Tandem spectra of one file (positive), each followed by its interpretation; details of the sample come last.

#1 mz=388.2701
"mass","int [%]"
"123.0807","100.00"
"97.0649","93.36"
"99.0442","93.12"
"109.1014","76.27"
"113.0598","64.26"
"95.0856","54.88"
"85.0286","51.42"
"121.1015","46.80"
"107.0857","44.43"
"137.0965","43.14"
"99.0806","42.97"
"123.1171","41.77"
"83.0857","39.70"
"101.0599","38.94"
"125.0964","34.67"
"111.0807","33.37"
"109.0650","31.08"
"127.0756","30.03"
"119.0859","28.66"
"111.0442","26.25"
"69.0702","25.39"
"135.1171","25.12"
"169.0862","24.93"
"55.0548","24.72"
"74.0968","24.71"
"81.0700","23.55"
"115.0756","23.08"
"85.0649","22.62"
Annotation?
Composition C20H38NO6+; not identified further. Confidence 0.93. RT = 4.4 min.
Peak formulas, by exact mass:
169.0862: C9H13O3+
135.1171: C10H15+
127.0756: C7H11O2+
125.0964: C8H13O+
123.1171: C9H15+
119.0859: C9H11+
115.0756: C6H11O2+
113.0598: C6H9O2+
111.0807: C7H11O+
111.0442: C6H7O2+
109.1014: C8H13+
109.0650: C7H9O+
107.0857: C8H11+
101.0599: C5H9O2+
99.0806: C6H11O+
99.0442: C5H7O2+
97.0649: C6H9O+
95.0856: C7H11+
85.0649: C5H9O+
85.0286: C4H5O2+
83.0857: C6H11+
81.0700: C6H9+
69.0702: C5H9+
55.0548: C4H7+

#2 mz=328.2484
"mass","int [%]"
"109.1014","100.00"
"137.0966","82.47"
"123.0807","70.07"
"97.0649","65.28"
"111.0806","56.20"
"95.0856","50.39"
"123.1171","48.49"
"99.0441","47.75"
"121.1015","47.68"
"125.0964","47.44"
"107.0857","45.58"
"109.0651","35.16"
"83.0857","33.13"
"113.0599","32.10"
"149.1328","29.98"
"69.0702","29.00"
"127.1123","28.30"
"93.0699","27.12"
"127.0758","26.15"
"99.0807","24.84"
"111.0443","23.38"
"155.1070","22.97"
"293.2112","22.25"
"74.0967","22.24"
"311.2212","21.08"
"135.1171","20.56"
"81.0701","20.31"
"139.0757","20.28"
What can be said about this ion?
Composition C18H34NO4+; not identified further. Confidence 1.00. RT = 4.5 min.
Peak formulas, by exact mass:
311.2212: C18H31O4+ (NH3 lost)
293.2112: C18H29O3+ (H2O + NH3 lost)
155.1070: C9H15O2+ (C9H19NO2 lost)
149.1328: C11H17+ (C7H17NO4 lost)
139.0757: C8H11O2+ (C10H23NO2 lost)
135.1171: C10H15+ (C8H19NO4 lost)
127.1123: C8H15O+
127.0758: C7H11O2+
125.0964: C8H13O+
123.1171: C9H15+
113.0599: C6H9O2+
111.0806: C7H11O+
111.0443: C6H7O2+
109.1014: C8H13+
109.0651: C7H9O+
107.0857: C8H11+
99.0807: C6H11O+
99.0441: C5H7O2+
97.0649: C6H9O+
95.0856: C7H11+
93.0699: C7H9+
83.0857: C6H11+
81.0701: C6H9+
69.0702: C5H9+

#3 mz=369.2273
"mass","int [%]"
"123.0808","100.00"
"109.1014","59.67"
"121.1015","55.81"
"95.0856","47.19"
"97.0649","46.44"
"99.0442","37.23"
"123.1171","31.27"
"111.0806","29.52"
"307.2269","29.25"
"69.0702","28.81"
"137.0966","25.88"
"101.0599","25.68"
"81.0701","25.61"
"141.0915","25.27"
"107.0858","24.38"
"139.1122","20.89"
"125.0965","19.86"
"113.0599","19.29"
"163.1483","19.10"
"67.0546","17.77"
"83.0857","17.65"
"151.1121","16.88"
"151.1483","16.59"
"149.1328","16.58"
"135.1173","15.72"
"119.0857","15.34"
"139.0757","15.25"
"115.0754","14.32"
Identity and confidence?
Composition C20H33O6+; not identified further. Confidence 0.97. RT = 5.0 min.
Peak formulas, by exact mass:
307.2269: C19H31O3+ (CH2O3 lost)
163.1483: C12H19+
151.1483: C11H19+
151.1121: C10H15O+
149.1328: C11H17+
141.0915: C8H13O2+
139.1122: C9H15O+
139.0757: C8H11O2+
135.1173: C10H15+
125.0965: C8H13O+
123.1171: C9H15+
119.0857: C9H11+
115.0754: C6H11O2+
113.0599: C6H9O2+
111.0806: C7H11O+
109.1014: C8H13+
107.0858: C8H11+
101.0599: C5H9O2+
99.0442: C5H7O2+
97.0649: C6H9O+
95.0856: C7H11+
83.0857: C6H11+
81.0701: C6H9+
69.0702: C5H9+
67.0546: C5H7+

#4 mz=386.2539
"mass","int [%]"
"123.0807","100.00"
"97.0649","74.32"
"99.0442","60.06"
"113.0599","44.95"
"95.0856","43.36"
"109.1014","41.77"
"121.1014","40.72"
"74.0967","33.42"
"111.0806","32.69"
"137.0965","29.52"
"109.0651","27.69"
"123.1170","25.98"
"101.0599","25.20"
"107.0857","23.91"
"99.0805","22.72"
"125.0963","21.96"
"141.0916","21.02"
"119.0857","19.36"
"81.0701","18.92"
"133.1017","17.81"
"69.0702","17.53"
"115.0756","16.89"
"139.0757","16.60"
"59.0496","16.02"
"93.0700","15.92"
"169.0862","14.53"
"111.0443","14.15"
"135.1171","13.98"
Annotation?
Ion formula probably C20H36NO6+. Confidence 0.72. RT = 4.5 min.
Peak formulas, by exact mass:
169.0862: C9H13O3+
141.0916: C8H13O2+
139.0757: C8H11O2+
135.1171: C10H15+
133.1017: C10H13+
125.0963: C8H13O+
123.1170: C9H15+
119.0857: C9H11+
115.0756: C6H11O2+
113.0599: C6H9O2+
111.0806: C7H11O+
111.0443: C6H7O2+
109.1014: C8H13+
109.0651: C7H9O+
107.0857: C8H11+
101.0599: C5H9O2+
99.0805: C6H11O+
99.0442: C5H7O2+
97.0649: C6H9O+
95.0856: C7H11+
93.0700: C7H9+
81.0701: C6H9+
69.0702: C5H9+
59.0496: C3H7O+

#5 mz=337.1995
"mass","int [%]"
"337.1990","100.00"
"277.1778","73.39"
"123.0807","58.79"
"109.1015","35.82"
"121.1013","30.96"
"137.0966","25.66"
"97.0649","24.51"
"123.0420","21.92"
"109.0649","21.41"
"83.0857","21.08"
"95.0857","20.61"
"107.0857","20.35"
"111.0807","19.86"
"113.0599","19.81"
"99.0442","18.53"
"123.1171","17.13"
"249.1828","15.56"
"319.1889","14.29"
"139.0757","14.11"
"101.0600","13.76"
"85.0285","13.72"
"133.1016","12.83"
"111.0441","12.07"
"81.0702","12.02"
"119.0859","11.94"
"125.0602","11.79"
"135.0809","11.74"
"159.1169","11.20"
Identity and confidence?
Composition C17H30NaO5+; not identified further. This ion alone may not settle the call. Confidence 0.93. RT = 4.3 min.
Peak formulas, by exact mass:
337.1990: precursor
319.1889: C17H28NaO4+ (H2O lost)
277.1778: C15H26NaO3+ (C2H4O2 lost)
249.1828: C14H26NaO2+ (C3H4O3 lost)
159.1169: C12H15+ (C5H15NaO5 lost)
139.0757: C8H11O2+ (C9H19NaO3 lost)
135.0809: C9H11O+
133.1016: C10H13+
125.0602: C7H9O2+
123.1171: C9H15+
123.0420: C5H8NaO2+
119.0859: C9H11+
113.0599: C6H9O2+
111.0807: C7H11O+
111.0441: C6H7O2+
109.1015: C8H13+
109.0649: C7H9O+
107.0857: C8H11+
101.0600: C5H9O2+
99.0442: C5H7O2+
97.0649: C6H9O+
95.0857: C7H11+
85.0285: C4H5O2+
83.0857: C6H11+
81.0702: C6H9+

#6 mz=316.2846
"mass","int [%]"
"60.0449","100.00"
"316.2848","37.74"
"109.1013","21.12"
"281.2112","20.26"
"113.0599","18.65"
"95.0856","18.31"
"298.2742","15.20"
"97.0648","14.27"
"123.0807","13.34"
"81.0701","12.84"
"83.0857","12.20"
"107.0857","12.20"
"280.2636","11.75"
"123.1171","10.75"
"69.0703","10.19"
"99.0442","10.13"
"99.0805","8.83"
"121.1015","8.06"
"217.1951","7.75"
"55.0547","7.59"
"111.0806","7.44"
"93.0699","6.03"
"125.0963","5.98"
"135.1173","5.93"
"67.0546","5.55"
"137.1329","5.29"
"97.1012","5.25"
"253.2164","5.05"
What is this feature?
Ion formula probably C18H38NO3+. Confidence 0.83. RT = 4.5 min.
Peak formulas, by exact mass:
316.2848: precursor
298.2742: C18H36NO2+ (H2O lost)
280.2636: C18H34NO+ (2 H2O lost)
253.2164: C16H29O2+ (C2H9NO lost)
217.1951: C16H25+ (C2H13NO3 lost)
137.1329: C10H17+ (C8H21NO3 lost)
135.1173: C10H15+ (C8H23NO3 lost)
125.0963: C8H13O+ (C10H25NO2 lost)
123.1171: C9H15+ (C9H23NO3 lost)
113.0599: C6H9O2+
111.0806: C7H11O+
109.1013: C8H13+
107.0857: C8H11+
99.0805: C6H11O+
99.0442: C5H7O2+
97.1012: C7H13+
97.0648: C6H9O+
95.0856: C7H11+
93.0699: C7H9+
83.0857: C6H11+
81.0701: C6H9+
69.0703: C5H9+
67.0546: C5H7+
60.0449: C2H6NO+
55.0547: C4H7+

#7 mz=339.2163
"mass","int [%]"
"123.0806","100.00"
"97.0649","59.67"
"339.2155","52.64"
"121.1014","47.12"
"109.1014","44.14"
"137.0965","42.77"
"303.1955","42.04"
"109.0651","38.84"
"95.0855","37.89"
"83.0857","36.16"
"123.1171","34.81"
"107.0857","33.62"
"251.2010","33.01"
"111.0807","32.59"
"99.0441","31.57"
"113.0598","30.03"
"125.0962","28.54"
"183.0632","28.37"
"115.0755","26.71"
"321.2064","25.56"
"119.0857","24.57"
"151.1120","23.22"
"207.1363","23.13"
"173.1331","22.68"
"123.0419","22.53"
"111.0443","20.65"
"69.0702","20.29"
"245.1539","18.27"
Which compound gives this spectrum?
Composition C19H31O5+; not identified further. Confidence 0.99. RT = 4.3 min.
Peak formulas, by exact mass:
339.2155: precursor
321.2064: C19H29O4+ (H2O lost)
303.1955: C19H27O3+ (2 H2O lost)
251.2010: C16H27O2+ (C3H4O3 lost)
245.1539: C16H21O2+ (C3H10O3 lost)
173.1331: C13H17+ (C6H14O5 lost)
151.1120: C10H15O+ (C9H16O4 lost)
125.0962: C8H13O+
123.1171: C9H15+
119.0857: C9H11+
115.0755: C6H11O2+
113.0598: C6H9O2+
111.0807: C7H11O+
111.0443: C6H7O2+
109.1014: C8H13+
109.0651: C7H9O+
107.0857: C8H11+
99.0441: C5H7O2+
97.0649: C6H9O+
95.0855: C7H11+
83.0857: C6H11+
69.0702: C5H9+

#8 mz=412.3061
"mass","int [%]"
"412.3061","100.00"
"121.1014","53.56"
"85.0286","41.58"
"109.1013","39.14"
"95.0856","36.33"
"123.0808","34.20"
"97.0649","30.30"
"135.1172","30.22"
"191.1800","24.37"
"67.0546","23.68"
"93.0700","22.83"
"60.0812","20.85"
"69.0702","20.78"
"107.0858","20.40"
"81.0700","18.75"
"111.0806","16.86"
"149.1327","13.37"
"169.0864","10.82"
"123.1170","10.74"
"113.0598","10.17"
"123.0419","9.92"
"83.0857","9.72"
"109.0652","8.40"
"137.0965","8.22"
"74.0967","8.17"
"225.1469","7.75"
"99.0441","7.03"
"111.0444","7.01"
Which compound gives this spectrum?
CAR 16:2;O, C23H41NO5, [M+H]+; acylcarnitine by its class-specific fragments. RT = 4.6 min.
Peak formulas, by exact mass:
412.3061: precursor
191.1800: C14H23+
169.0864: C9H13O3+
149.1327: C11H17+
135.1172: C10H15+
123.1170: C9H15+
113.0598: C6H9O2+
111.0806: C7H11O+
111.0444: C6H7O2+
109.1013: C8H13+
109.0652: C7H9O+
107.0858: C8H11+
99.0441: C5H7O2+
97.0649: C6H9O+
95.0856: C7H11+
93.0700: C7H9+
85.0286: C4H5O2+
83.0857: C6H11+
81.0700: C6H9+
74.0967: C4H12N+
69.0702: C5H9+
67.0546: C5H7+
60.0812: C3H10N+

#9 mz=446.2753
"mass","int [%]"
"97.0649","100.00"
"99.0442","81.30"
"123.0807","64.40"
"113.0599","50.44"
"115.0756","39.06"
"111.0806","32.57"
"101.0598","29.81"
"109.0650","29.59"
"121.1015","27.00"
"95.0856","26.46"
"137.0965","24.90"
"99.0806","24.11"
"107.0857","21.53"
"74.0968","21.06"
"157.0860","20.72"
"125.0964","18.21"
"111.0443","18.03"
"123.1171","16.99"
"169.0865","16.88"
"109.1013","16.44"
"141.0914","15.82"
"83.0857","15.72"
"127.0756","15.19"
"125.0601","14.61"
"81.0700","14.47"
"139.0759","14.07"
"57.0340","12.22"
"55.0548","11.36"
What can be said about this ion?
Composition C22H40NO8+; not identified further. Confidence 0.99. RT = 4.3 min.
Peak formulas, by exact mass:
169.0865: C9H13O3+
157.0860: C8H13O3+
141.0914: C8H13O2+
139.0759: C8H11O2+
127.0756: C7H11O2+
125.0964: C8H13O+
125.0601: C7H9O2+
123.1171: C9H15+
115.0756: C6H11O2+
113.0599: C6H9O2+
111.0806: C7H11O+
111.0443: C6H7O2+
109.1013: C8H13+
109.0650: C7H9O+
107.0857: C8H11+
101.0598: C5H9O2+
99.0806: C6H11O+
99.0442: C5H7O2+
97.0649: C6H9O+
95.0856: C7H11+
83.0857: C6H11+
81.0700: C6H9+
57.0340: C3H5O+
55.0548: C4H7+

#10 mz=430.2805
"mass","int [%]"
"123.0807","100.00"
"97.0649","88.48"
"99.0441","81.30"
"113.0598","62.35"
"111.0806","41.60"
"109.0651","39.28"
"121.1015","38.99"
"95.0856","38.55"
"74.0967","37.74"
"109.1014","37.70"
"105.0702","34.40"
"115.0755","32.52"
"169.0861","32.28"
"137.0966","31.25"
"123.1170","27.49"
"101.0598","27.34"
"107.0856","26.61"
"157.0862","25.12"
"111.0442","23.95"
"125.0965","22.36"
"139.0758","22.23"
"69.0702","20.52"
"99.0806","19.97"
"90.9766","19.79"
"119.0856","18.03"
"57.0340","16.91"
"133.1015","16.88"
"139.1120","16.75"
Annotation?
Ion formula probably C22H40NO7+. Confidence 0.80. RT = 4.4 min.
Peak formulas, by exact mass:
169.0861: C9H13O3+
157.0862: C8H13O3+
139.1120: C9H15O+
139.0758: C8H11O2+
133.1015: C10H13+
125.0965: C8H13O+
123.1170: C9H15+
119.0856: C9H11+
115.0755: C6H11O2+
113.0598: C6H9O2+
111.0806: C7H11O+
111.0442: C6H7O2+
109.1014: C8H13+
109.0651: C7H9O+
107.0856: C8H11+
105.0702: C8H9+
101.0598: C5H9O2+
99.0806: C6H11O+
99.0441: C5H7O2+
97.0649: C6H9O+
95.0856: C7H11+
69.0702: C5H9+
57.0340: C3H5O+

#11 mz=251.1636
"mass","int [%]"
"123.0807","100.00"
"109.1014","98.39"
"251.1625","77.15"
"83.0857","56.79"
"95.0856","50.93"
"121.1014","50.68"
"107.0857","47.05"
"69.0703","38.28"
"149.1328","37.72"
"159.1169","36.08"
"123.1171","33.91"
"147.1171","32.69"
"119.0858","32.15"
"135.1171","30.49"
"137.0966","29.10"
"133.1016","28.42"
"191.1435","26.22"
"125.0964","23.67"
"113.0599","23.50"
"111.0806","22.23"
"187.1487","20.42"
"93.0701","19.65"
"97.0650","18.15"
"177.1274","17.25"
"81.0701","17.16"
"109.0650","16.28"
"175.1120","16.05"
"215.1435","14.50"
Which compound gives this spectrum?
Unassigned. RT = 4.3 min

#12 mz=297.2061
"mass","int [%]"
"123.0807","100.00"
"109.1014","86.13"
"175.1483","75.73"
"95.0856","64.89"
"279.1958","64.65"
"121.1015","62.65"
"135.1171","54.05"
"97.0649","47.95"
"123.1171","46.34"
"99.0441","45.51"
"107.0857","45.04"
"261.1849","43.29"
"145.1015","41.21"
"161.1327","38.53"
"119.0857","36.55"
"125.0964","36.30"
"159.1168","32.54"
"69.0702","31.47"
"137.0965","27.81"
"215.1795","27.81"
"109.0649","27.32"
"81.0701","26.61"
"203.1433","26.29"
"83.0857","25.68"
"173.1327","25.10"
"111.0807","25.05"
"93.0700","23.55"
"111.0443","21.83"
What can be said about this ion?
Composition C17H29O4+; not identified further. Confidence 0.97. RT = 4.3 min.
Peak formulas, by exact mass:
279.1958: C17H27O3+ (H2O lost)
261.1849: C17H25O2+ (2 H2O lost)
215.1795: C16H23+ (CH6O4 lost)
203.1433: C14H19O+ (C3H10O3 lost)
175.1483: C13H19+ (C4H10O4 lost)
161.1327: C12H17+ (C5H12O4 lost)
159.1168: C12H15+ (C5H14O4 lost)
145.1015: C11H13+ (C6H16O4 lost)
135.1171: C10H15+ (C7H14O4 lost)
125.0964: C8H13O+ (C9H16O3 lost)
123.1171: C9H15+ (C8H14O4 lost)
119.0857: C9H11+ (C8H18O4 lost)
111.0807: C7H11O+ (C10H18O3 lost)
111.0443: C6H7O2+ (C11H22O2 lost)
109.1014: C8H13+ (C9H16O4 lost)
109.0649: C7H9O+ (C10H20O3 lost)
107.0857: C8H11+ (C9H18O4 lost)
99.0441: C5H7O2+ (C12H22O2 lost)
97.0649: C6H9O+
95.0856: C7H11+
93.0700: C7H9+
83.0857: C6H11+
81.0701: C6H9+
69.0702: C5H9+

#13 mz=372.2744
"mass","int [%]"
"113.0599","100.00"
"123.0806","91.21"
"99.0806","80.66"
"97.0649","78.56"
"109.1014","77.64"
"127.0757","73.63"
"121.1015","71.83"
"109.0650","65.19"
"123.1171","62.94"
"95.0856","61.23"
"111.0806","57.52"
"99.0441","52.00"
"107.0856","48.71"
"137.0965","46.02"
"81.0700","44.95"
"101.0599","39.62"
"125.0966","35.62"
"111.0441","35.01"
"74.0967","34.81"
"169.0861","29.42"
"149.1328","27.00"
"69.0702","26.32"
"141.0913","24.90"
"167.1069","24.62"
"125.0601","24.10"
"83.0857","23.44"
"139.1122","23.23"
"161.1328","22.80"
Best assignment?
Composition C20H38NO5+; not identified further. Confidence 1.00. RT = 4.4 min.
Peak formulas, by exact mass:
169.0861: C9H13O3+
167.1069: C10H15O2+
161.1328: C12H17+
149.1328: C11H17+
141.0913: C8H13O2+
139.1122: C9H15O+
127.0757: C7H11O2+
125.0966: C8H13O+
125.0601: C7H9O2+
123.1171: C9H15+
113.0599: C6H9O2+
111.0806: C7H11O+
111.0441: C6H7O2+
109.1014: C8H13+
109.0650: C7H9O+
107.0856: C8H11+
101.0599: C5H9O2+
99.0806: C6H11O+
99.0441: C5H7O2+
97.0649: C6H9O+
95.0856: C7H11+
83.0857: C6H11+
81.0700: C6H9+
69.0702: C5H9+

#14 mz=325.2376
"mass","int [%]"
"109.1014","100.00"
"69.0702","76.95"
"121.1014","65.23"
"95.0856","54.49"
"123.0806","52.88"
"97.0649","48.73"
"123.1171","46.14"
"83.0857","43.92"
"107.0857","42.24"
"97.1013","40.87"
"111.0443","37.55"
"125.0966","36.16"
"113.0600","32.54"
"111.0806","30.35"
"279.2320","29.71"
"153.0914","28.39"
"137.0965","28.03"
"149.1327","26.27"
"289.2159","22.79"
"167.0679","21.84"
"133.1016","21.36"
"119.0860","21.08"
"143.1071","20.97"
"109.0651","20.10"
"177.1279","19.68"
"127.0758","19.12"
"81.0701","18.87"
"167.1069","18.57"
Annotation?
Composition C19H33O4+; not identified further. Confidence 1.00. RT = 4.8 min.
Peak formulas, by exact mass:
289.2159: C19H29O2+ (2 H2O lost)
279.2320: C18H31O2+ (CH2O2 lost)
177.1279: C12H17O+ (C7H16O3 lost)
167.1069: C10H15O2+ (C9H18O2 lost)
153.0914: C9H13O2+ (C10H20O2 lost)
149.1327: C11H17+ (C8H16O4 lost)
143.1071: C8H15O2+ (C11H18O2 lost)
133.1016: C10H13+ (C9H20O4 lost)
127.0758: C7H11O2+ (C12H22O2 lost)
125.0966: C8H13O+
123.1171: C9H15+
119.0860: C9H11+
113.0600: C6H9O2+
111.0806: C7H11O+
111.0443: C6H7O2+
109.1014: C8H13+
109.0651: C7H9O+
107.0857: C8H11+
97.1013: C7H13+
97.0649: C6H9O+
95.0856: C7H11+
83.0857: C6H11+
81.0701: C6H9+
69.0702: C5H9+

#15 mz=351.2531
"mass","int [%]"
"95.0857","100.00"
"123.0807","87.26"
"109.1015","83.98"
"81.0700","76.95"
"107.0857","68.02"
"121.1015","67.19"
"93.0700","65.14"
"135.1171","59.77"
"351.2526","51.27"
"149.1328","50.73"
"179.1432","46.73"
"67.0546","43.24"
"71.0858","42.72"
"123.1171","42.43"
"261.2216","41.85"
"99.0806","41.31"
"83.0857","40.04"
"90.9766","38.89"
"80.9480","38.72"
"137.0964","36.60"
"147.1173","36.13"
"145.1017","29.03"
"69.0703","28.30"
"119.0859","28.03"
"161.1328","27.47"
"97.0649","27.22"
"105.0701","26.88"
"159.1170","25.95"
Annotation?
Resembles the [M+H]+ spectrum of FA 18:3;O (m/z 295.2268); the precursor differs by +C3H4O. 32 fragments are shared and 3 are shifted. That gives C21H34O4 ([M+H]+). The scaffold is a hypothesis. RT = 5.1 min.
Peak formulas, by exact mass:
351.2526: precursor
179.1432: C12H19O+ (C9H16O3 lost)
161.1328: C12H17+ (C9H18O4 lost)
159.1170: C12H15+ (C9H20O4 lost)
149.1328: C11H17+
147.1173: C11H15+
145.1017: C11H13+
135.1171: C10H15+
123.1171: C9H15+
119.0859: C9H11+
109.1015: C8H13+
107.0857: C8H11+
105.0701: C8H9+
99.0806: C6H11O+
97.0649: C6H9O+
95.0857: C7H11+
93.0700: C7H9+
83.0857: C6H11+
81.0700: C6H9+
71.0858: C5H11+
69.0703: C5H9+
67.0546: C5H7+

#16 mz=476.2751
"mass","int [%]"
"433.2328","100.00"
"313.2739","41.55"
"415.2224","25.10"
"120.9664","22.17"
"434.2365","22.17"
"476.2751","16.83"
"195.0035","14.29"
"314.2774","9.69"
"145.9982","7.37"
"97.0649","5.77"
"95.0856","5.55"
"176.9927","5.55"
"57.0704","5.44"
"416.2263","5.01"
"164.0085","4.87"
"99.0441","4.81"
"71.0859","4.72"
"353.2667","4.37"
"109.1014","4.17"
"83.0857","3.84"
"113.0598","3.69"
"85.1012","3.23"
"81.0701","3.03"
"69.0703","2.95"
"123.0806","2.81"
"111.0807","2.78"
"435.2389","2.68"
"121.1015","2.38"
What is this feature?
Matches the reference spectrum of LPE 16:0: C21H44NO7P, ion [M+Na]+. Belongs to lysophosphatidylethanolamine. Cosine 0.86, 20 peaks. RT = 5.2 min.
Peak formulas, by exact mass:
476.2751: precursor
433.2328: C19H39NaO7P+ (C2H5N lost)
415.2224: C19H37NaO6P+ (C2H7NO lost)
353.2667: C19H38NaO4+ (C2H6NO3P lost)
313.2739: C19H37O3+ (C2H7NNaO4P lost)
195.0035: C3H9NaO6P+
176.9927: C3H7NaO5P+
164.0085: C2H8NNaO4P+
145.9982: C2H6NNaO3P+
109.1014: C8H13+
95.0856: C7H11+
85.1012: C6H13+
83.0857: C6H11+
81.0701: C6H9+
71.0859: C5H11+
69.0703: C5H9+
57.0704: C4H9+

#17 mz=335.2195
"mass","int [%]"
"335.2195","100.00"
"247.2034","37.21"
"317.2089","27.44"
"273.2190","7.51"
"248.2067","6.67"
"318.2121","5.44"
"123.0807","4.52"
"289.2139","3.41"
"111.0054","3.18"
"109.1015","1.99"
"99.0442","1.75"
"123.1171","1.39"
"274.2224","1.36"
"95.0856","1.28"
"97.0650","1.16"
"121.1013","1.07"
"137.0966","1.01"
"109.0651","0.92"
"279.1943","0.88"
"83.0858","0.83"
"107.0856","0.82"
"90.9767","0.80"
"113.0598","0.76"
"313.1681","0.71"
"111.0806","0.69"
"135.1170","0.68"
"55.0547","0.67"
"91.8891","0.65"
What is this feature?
Likely formula C18H32O4 ([M+Na]+, ion C18H32NaO4+). Confidence 0.93. RT = 4.8 min.
Peak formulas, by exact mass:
335.2195: precursor
317.2089: C18H30NaO3+ (H2O lost)
289.2139: C17H30NaO2+ (CH2O2 lost)
273.2190: C17H30NaO+ (CH2O3 lost)
247.2034: C15H28NaO+ (C3H4O3 lost)
111.0054: C3H4NaO3+
109.1015: C8H13+
99.0442: C5H7O2+

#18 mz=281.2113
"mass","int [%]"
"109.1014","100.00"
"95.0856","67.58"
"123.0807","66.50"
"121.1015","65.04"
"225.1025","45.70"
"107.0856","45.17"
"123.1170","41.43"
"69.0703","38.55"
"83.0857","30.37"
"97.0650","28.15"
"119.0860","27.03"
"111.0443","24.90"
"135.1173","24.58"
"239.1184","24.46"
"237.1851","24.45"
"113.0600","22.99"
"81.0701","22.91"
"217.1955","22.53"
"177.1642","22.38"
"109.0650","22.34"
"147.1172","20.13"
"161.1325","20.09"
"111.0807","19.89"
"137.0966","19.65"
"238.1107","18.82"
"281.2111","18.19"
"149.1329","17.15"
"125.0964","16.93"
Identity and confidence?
Composition C17H29O3+; not identified further. Confidence 1.00. RT = 4.5 min.
Peak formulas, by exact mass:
281.2111: precursor
237.1851: C15H25O2+ (C2H4O lost)
217.1955: C16H25+ (CH2O2 + H2O lost)
177.1642: C13H21+ (C4H8O3 lost)
161.1325: C12H17+ (C5H12O3 lost)
149.1329: C11H17+ (C6H12O3 lost)
147.1172: C11H15+ (C6H14O3 lost)
135.1173: C10H15+ (C7H14O3 lost)
125.0964: C8H13O+ (C9H16O2 lost)
123.1170: C9H15+ (C8H14O3 lost)
119.0860: C9H11+ (C8H18O3 lost)
113.0600: C6H9O2+ (C11H20O lost)
111.0807: C7H11O+ (C10H18O2 lost)
111.0443: C6H7O2+ (C11H22O lost)
109.1014: C8H13+ (C9H16O3 lost)
109.0650: C7H9O+ (C10H20O2 lost)
107.0856: C8H11+ (C9H18O3 lost)
97.0650: C6H9O+ (C11H20O2 lost)
95.0856: C7H11+ (C10H18O3 lost)
83.0857: C6H11+ (C11H18O3 lost)
81.0701: C6H9+
69.0703: C5H9+

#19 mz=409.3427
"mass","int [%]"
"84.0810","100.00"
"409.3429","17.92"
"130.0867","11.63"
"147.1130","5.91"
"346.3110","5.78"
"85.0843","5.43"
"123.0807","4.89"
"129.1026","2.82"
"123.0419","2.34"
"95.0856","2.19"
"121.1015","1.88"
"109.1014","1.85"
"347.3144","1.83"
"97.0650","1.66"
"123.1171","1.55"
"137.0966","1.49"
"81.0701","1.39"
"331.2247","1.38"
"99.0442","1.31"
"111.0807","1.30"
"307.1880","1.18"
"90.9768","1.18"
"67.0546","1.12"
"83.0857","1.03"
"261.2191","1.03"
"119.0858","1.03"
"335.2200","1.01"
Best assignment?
Likely formula C24H44N2O3 ([M+H]+, ion C24H45N2O3+). Likely class: Carboxylic acids and derivatives. Confidence 0.97. RT = 4.9 min.
Peak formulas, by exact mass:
409.3429: precursor
346.3110: C23H40NO+ (CH5NO2 lost)
147.1130: C6H15N2O2+
130.0867: C6H12NO2+
84.0810: C5H10N+

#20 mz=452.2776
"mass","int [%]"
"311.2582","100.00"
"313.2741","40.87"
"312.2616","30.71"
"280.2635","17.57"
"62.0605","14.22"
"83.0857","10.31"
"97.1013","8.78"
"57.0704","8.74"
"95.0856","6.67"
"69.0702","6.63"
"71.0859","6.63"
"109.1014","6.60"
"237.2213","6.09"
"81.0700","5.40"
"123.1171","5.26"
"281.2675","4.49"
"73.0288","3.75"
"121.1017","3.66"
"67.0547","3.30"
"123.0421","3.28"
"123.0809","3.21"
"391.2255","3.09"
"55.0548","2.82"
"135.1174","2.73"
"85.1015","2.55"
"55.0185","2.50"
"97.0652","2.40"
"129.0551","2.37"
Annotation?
Level 3: LPE 16:1 | C21H42NO7P | [M+H]+. RT = 5.1 min.
Peak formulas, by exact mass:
313.2741: C19H37O3+ (C2H6NO4P lost)
311.2582: C19H35O3+ (C2H8NO4P lost)
280.2635: C18H34NO+ (C3H9O6P lost)
237.2213: C16H29O+
123.1171: C9H15+
109.1014: C8H13+
97.1013: C7H13+
95.0856: C7H11+
83.0857: C6H11+
81.0700: C6H9+
71.0859: C5H11+
69.0702: C5H9+
62.0605: C2H8NO+
57.0704: C4H9+

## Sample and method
Source: Mus musculus
Instrument: Q Exactive
Material: feces
Treatment: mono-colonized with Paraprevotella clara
Project: Mono-Colonized GF Reporter Mice
Keywords: Germ-free, Mouse
MassIVE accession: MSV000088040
